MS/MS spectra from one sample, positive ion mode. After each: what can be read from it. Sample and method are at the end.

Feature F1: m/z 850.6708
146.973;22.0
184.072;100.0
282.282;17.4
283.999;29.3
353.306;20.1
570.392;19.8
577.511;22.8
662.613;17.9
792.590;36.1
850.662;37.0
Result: Lipid: PC O-42:5 (C50H92NO7P, [M+H]+). It comes off at 555 s.

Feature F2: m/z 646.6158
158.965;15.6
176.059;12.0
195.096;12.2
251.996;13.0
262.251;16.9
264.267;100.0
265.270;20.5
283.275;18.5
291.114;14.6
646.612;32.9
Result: Level 3: Cer 18:1;O2/24:2 | C42H79NO3 | [M+H]+. It comes off at 697 s.

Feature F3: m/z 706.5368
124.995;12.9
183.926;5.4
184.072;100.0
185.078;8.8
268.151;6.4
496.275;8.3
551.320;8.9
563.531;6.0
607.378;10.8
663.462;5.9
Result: Level 3: PC 30:0 | C38H76NO8P | [M+H]+. It comes off at 580 s.

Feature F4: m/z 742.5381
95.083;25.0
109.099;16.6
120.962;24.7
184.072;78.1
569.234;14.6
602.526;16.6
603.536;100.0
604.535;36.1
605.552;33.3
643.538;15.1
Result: Ion formula C41H77NO8P+; adduct and structure open. It comes off at 491 s.

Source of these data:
Mass spectrometer: maXis
Run type: blank
Project: 3D WinCF Tubes
